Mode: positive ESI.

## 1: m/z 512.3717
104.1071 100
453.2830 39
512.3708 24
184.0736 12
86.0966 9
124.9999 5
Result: Ion C25H55NO7P+, likely [M+H]+ of C25H54NO7P; structure open. Likely class: Glycerophospholipids. Elutes at 598 s.
Structure candidates for C25H54NO7P [M+H]+, most likely first: 1-O-(2-methoxyhexadecyl)-glycerol-3-phosphocholine, CCCCCCCCCCCCCCC(COCC(O)COP(=O)([O-])OCC[N+](C)(C)C)OC 24%; other 76%
Annotated peaks: 512.3708 = C25H55NO7P+ (precursor); 184.0736 = C5H15NO4P+; 124.9999 = C2H6O4P+; 104.1071 = C5H14NO+; 86.0966 = C5H12N+

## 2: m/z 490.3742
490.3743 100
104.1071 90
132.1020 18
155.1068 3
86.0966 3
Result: Ion formula C26H52NO7+; adduct and structure open. Elutes at 600 s.
Annotated peaks: 490.3743 = C26H52NO7+ (precursor); 132.1020 = C6H14NO2+; 104.1071 = C5H14NO+

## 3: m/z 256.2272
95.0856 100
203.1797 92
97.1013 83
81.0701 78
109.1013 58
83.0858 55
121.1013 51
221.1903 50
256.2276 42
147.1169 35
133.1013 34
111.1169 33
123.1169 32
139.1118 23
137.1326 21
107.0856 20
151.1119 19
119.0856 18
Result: Ion formula C15H30NO2+; adduct and structure open. Elutes at 601 s.
Annotated peaks: 256.2276 = C15H30NO2+ (precursor); 221.1903 = C15H25O+; 203.1797 = C15H23+; 139.1118 = C9H15O+; 137.1326 = C10H17+; 133.1013 = C10H13+; 123.1169 = C9H15+; 121.1013 = C9H13+; 119.0856 = C9H11+; 111.1169 = C8H15+; 109.1013 = C8H13+; 107.0856 = C8H11+; 97.1013 = C7H13+; 95.0856 = C7H11+; 83.0858 = C6H11+; 81.0701 = C6H9+

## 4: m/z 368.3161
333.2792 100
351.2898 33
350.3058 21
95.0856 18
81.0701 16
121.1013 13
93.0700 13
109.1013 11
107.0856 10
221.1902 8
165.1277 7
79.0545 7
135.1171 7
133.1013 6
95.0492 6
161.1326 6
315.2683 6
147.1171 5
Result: Ion formula C22H42NO3+; adduct and structure open. Elutes at 602 s.
Annotated peaks: 351.2898 = C22H39O3+; 350.3058 = C22H40NO2+; 333.2792 = C22H37O2+; 315.2683 = C22H35O+; 221.1902 = C15H25O+; 165.1277 = C11H17O+; 161.1326 = C12H17+; 147.1171 = C11H15+; 135.1171 = C10H15+; 133.1013 = C10H13+; 121.1013 = C9H13+; 109.1013 = C8H13+; 107.0856 = C8H11+; 95.0856 = C7H11+; 95.0492 = C6H7O+; 93.0700 = C7H9+; 81.0701 = C6H9+; 79.0545 = C6H7+

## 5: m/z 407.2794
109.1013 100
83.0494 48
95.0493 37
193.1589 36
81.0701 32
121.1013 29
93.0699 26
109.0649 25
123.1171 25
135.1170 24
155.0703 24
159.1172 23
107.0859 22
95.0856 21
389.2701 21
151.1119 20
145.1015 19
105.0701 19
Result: Ion formula C24H39O5+; adduct and structure open. Elutes at 607 s.
Annotated peaks: 389.2701 = C24H37O4+; 193.1589 = C13H21O+; 159.1172 = C12H15+; 155.0703 = C8H11O3+; 151.1119 = C10H15O+; 145.1015 = C11H13+; 135.1170 = C10H15+; 123.1171 = C9H15+; 121.1013 = C9H13+; 109.1013 = C8H13+; 109.0649 = C7H9O+; 107.0859 = C8H11+; 105.0701 = C8H9+; 95.0856 = C7H11+; 95.0493 = C6H7O+; 93.0699 = C7H9+; 83.0494 = C5H7O+; 81.0701 = C6H9+

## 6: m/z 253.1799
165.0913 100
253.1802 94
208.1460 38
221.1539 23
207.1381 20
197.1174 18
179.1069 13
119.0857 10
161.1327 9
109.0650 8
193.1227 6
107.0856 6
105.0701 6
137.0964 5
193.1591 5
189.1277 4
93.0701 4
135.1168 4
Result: Ion C15H25O3+, likely [M+H]+ of C15H24O3; structure open. Elutes at 607 s.
Annotated peaks: 253.1802 = C15H25O3+ (precursor); 221.1539 = C14H21O2+; 208.1460 = C13H20O2+•; 207.1381 = C13H19O2+; 197.1174 = C11H17O3+; 193.1591 = C13H21O+; 193.1227 = C12H17O2+; 189.1277 = C13H17O+; 179.1069 = C11H15O2+; 165.0913 = C10H13O2+; 161.1327 = C12H17+; 137.0964 = C9H13O+; 119.0857 = C9H11+; 109.0650 = C7H9O+; 107.0856 = C8H11+; 105.0701 = C8H9+

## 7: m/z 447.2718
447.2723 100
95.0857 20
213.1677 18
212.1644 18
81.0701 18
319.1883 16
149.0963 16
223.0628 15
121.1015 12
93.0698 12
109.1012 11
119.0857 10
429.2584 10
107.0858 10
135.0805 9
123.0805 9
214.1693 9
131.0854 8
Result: Ion formula C24H40NaO6+; adduct and structure open. This ion alone may not settle the call. Elutes at 608 s.
Annotated peaks: 447.2723 = C24H40NaO6+ (precursor); 319.1883 = C17H28NaO4+; 149.0963 = C10H13O+; 135.0805 = C9H11O+; 131.0854 = C10H11+; 123.0805 = C8H11O+; 121.1015 = C9H13+; 119.0857 = C9H11+; 109.1012 = C8H13+; 107.0858 = C8H11+; 95.0857 = C7H11+; 93.0698 = C7H9+; 81.0701 = C6H9+

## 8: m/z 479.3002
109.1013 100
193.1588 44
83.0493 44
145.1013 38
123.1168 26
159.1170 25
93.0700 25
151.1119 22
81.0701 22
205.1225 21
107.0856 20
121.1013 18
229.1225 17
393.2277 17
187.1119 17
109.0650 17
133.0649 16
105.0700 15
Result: Ion formula C27H43O7+; adduct and structure open. Elutes at 609 s.
Annotated peaks: 393.2277 = C22H33O6+; 229.1225 = C15H17O2+; 205.1225 = C13H17O2+; 193.1588 = C13H21O+; 187.1119 = C13H15O+; 159.1170 = C12H15+; 151.1119 = C10H15O+; 145.1013 = C11H13+; 133.0649 = C9H9O+; 123.1168 = C9H15+; 121.1013 = C9H13+; 109.1013 = C8H13+; 109.0650 = C7H9O+; 107.0856 = C8H11+; 105.0700 = C8H9+; 93.0700 = C7H9+; 83.0493 = C5H7O+; 81.0701 = C6H9+

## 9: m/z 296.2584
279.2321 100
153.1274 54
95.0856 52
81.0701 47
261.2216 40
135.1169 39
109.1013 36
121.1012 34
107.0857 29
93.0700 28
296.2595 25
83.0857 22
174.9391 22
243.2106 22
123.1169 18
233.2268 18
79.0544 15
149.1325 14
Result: Ion formula C18H34NO2+; adduct and structure open. Elutes at 609 s.
Annotated peaks: 296.2595 = C18H34NO2+ (precursor); 279.2321 = C18H31O2+; 261.2216 = C18H29O+; 243.2106 = C18H27+; 233.2268 = C17H29+; 153.1274 = C10H17O+; 149.1325 = C11H17+; 135.1169 = C10H15+; 123.1169 = C9H15+; 121.1012 = C9H13+; 109.1013 = C8H13+; 107.0857 = C8H11+; 95.0856 = C7H11+; 93.0700 = C7H9+; 83.0857 = C6H11+; 81.0701 = C6H9+; 79.0544 = C6H7+

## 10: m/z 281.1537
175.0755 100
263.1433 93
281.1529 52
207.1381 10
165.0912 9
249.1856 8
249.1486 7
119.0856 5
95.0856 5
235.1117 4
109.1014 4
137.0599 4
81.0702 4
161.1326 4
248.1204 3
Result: Ion C19H21O2+, likely [M+H]+ of C19H20O2; structure open. Elutes at 612 s.
Annotated peaks: 281.1529 = C19H21O2+ (precursor); 263.1433 = C19H19O+; 235.1117 = C17H15O+; 175.0755 = C11H11O2+; 165.0912 = C10H13O2+; 119.0856 = C9H11+; 95.0856 = C7H11+

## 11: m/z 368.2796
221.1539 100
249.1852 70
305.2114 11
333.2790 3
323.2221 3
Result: Ion formula C21H38NO4+; adduct and structure open. Elutes at 612 s.
Annotated peaks: 305.2114 = C19H29O3+; 249.1852 = C16H25O2+; 221.1539 = C14H21O2+

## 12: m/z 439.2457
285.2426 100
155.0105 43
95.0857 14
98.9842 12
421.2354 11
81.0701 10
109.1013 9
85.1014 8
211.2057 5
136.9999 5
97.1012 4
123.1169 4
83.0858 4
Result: Ion formula C20H40O8P+; adduct and structure open. Likely class: Glycerophospholipids. Elutes at 613 s.
Annotated peaks: 421.2354 = C20H38O7P+; 285.2426 = C17H33O3+; 211.2057 = C14H27O+; 155.0105 = C3H8O5P+; 136.9999 = C3H6O4P+; 109.1013 = C8H13+; 98.9842 = H4O4P+; 95.0857 = C7H11+; 85.1014 = C6H13+; 81.0701 = C6H9+

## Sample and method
Source given for the study: Ocean Environmental Samples
Instrument: Q Exactive
Method: Q Exactive LC-MS
Study: 220420 PlumesBlooms EnvMetabOrbi
Accession: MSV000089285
